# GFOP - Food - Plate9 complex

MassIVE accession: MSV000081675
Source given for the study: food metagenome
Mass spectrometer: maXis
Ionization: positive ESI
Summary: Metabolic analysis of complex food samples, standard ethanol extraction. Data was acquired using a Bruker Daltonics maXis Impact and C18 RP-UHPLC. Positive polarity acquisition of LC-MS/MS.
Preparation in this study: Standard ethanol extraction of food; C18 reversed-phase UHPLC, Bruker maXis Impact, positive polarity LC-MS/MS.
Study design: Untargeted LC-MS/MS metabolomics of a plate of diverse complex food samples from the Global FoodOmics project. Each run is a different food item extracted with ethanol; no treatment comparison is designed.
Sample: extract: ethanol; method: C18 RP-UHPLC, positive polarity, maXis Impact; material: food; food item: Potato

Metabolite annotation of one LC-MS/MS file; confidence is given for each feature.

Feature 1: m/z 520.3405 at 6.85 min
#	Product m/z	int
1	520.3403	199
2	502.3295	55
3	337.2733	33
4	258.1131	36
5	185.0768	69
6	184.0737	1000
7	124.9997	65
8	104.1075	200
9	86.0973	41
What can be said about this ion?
[M+H]+ of LPC 18:2, C26H50NO7P (rule-based lipid annotation). The chain is known only by its carbons and double bonds.
Peak formulas, by exact mass: m/z 520.3403 precursor; m/z 502.3295 C26H49NO6P+; m/z 184.0737 C5H15NO4P+; m/z 124.9997 C2H6O4P+; m/z 104.1075 C5H14NO+; m/z 86.0973 C5H12N+

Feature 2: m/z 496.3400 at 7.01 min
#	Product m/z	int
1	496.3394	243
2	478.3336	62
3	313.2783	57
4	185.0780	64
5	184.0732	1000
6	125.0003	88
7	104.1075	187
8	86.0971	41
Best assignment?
Lipid: LPC 16:0 (C24H50NO7P, [M+H]+).
Peak formulas, by exact mass: m/z 496.3394 precursor; m/z 184.0732 C5H15NO4P+; m/z 125.0003 C2H6O4P+; m/z 104.1075 C5H14NO+; m/z 86.0971 C5H12N+

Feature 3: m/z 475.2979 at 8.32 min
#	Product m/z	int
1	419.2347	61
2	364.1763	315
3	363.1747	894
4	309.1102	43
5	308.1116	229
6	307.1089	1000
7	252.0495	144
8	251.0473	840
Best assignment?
Likely formula C28H43O4P ([M+H]+, ion C28H44O4P+). Likely class: Organic phosphoric acids and derivatives.
Peak formulas, by exact mass: m/z 419.2347 C24H36O4P+; m/z 363.1747 C20H28O4P+; m/z 307.1089 C16H20O4P+; m/z 251.0473 C12H12O4P+
Structure candidates for C28H43O4P [M+H]+, most likely first: bis(2,4-ditert-butylphenyl) hydrogen phosphate, CC(C)(C)c1ccc(OP(=O)(O)Oc2ccc(C(C)(C)C)cc2C(C)(C)C)c(C(C)(C)C)c1 (30%); bis(2,6-ditert-butylphenyl) hydrogen phosphate, CC(C)(C)c1cccc(C(C)(C)C)c1OP(=O)(O)Oc1c(C(C)(C)C)cccc1C(C)(C)C (7%); CC(C)(C)CC(C)(C)c1ccc(OP(=O)(O)Oc2ccc(C(C)(C)CC(C)(C)C)cc2)cc1 (4%); bis(3,5-ditert-butylphenyl) hydrogen phosphate, CC(C)(C)c1cc(OP(=O)(O)Oc2cc(C(C)(C)C)cc(C(C)(C)C)c2)cc(C(C)(C)C)c1 (3%); something else (56%)

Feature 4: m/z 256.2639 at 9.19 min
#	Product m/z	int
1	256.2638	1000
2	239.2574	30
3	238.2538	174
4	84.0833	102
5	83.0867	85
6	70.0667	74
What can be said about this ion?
Likely formula C16H33NO ([M+H]+, ion C16H34NO+).
Peak formulas, by exact mass: m/z 256.2638 precursor; m/z 238.2538 C16H32N+; m/z 83.0867 C6H11+

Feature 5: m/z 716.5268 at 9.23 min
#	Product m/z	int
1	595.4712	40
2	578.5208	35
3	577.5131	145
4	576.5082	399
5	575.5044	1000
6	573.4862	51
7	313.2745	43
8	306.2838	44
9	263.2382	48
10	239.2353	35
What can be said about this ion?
phosphatidylethanolamine; PE 34:2; C39H74NO8P; [M+H]+.
Peak formulas, by exact mass: m/z 575.5044 C37H67O4+; m/z 313.2745 C19H37O3+; m/z 263.2382 C18H31O+

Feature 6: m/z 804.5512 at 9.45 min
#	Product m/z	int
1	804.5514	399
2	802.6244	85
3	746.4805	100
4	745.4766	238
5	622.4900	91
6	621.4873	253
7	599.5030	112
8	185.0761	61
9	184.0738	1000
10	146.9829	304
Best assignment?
Composition C44H80NNaO8P+; not identified further. Likely class: Glycerophospholipids.
Peak formulas, by exact mass: m/z 804.5514 precursor; m/z 745.4766 C41H71NaO8P+; m/z 146.9829 C2H5NaO4P+

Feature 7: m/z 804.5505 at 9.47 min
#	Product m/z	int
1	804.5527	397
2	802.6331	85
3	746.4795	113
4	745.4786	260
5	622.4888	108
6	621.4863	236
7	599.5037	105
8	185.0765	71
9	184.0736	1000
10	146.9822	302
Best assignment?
Composition C44H80NNaO8P+; not identified further. Likely class: Glycerophospholipids.
Peak formulas, by exact mass: m/z 804.5527 precursor; m/z 745.4786 C41H71NaO8P+; m/z 146.9822 C2H5NaO4P+

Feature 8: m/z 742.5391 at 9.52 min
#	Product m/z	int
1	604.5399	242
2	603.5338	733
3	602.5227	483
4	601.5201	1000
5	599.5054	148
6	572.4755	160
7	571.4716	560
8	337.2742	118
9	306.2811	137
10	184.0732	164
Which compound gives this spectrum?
Composition C41H77NO8P+; not identified further. Likely class: Glycerophospholipids.
Peak formulas, by exact mass: m/z 603.5338 C39H71O4+; m/z 601.5201 C39H69O4+; m/z 599.5054 C39H67O4+; m/z 571.4716 C37H63O4+; m/z 337.2742 C21H37O3+; m/z 306.2811 C20H36NO+; m/z 184.0732 C5H15NO4P+

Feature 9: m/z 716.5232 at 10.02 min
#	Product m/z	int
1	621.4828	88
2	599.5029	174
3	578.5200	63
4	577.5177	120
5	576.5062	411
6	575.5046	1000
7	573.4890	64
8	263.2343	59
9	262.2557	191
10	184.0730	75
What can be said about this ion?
Composition C39H75NO8P+; not identified further.
Peak formulas, by exact mass: m/z 575.5046 C37H67O4+; m/z 573.4890 C37H65O4+; m/z 184.0730 C5H15NO4P+

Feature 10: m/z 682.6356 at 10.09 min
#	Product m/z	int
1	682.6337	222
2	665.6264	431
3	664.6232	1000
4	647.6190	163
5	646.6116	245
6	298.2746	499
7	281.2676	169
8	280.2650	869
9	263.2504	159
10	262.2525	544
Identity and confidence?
Likely formula C42H83NO5 ([M+H]+, ion C42H84NO5+).
Peak formulas, by exact mass: m/z 682.6337 precursor; m/z 664.6232 C42H82NO4+; m/z 298.2746 C18H36NO2+; m/z 280.2650 C18H34NO+; m/z 262.2525 C18H32N+

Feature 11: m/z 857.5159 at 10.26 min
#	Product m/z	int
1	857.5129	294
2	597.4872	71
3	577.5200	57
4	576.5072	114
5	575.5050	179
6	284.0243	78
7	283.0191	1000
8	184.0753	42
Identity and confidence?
Likely formula C43H79O13P ([M+Na]+, ion C43H79NaO13P+). Likely class: Glycerophospholipids.
Peak formulas, by exact mass: m/z 857.5129 precursor; m/z 283.0191 C6H13NaO9P+

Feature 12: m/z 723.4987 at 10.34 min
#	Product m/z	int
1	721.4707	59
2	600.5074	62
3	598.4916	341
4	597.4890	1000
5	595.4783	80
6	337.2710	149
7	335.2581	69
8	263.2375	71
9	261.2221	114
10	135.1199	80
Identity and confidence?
Likely formula C41H71O8P ([M+H]+, ion C41H72O8P+).
Peak formulas, by exact mass: m/z 335.2581 C21H35O3+; m/z 263.2375 C18H31O+; m/z 261.2221 C18H29O+
Structure candidates for C41H71O8P [M+H]+, most likely first: CCC=CCC=CCC=CCCCCCCCC(=O)OC(COC(=O)CCCCCCCC=CCC=CCCCCC)COP(=O)(O)OCC (30%); something else (70%)

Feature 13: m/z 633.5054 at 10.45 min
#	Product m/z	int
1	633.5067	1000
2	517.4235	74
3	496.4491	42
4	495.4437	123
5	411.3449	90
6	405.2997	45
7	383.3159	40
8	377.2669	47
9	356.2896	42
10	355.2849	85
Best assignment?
Likely formula C37H70O6 ([M+Na]+, ion C37H70NaO6+). Likely class: Glycerolipids.
Peak formulas, by exact mass: m/z 633.5067 precursor; m/z 517.4235 C31H58NaO4+; m/z 495.4437 C31H59O4+; m/z 411.3449 C23H48NaO4+; m/z 405.2997 C23H42NaO4+; m/z 377.2669 C21H38NaO4+; m/z 355.2849 C21H39O4+

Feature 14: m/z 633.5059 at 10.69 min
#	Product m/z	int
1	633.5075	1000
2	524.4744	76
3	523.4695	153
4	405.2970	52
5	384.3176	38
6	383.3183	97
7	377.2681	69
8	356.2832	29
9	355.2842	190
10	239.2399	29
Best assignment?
Likely formula C37H70O6 ([M+Na]+, ion C37H70NaO6+). Likely class: Glycerolipids.
Peak formulas, by exact mass: m/z 633.5075 precursor; m/z 523.4695 C31H64NaO4+; m/z 405.2970 C23H42NaO4+; m/z 383.3183 C23H43O4+; m/z 377.2681 C21H38NaO4+

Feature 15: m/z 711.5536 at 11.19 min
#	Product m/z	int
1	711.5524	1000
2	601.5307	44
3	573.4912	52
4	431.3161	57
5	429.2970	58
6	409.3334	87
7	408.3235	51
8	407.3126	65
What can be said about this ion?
Likely formula C43H76O6 ([M+Na]+, ion C43H76NaO6+). Likely class: Glycerolipids.
Peak formulas, by exact mass: m/z 711.5524 precursor; m/z 573.4912 C37H65O4+; m/z 429.2970 C25H42NaO4+; m/z 409.3334 C25H45O4+; m/z 407.3126 C23H44NaO4+
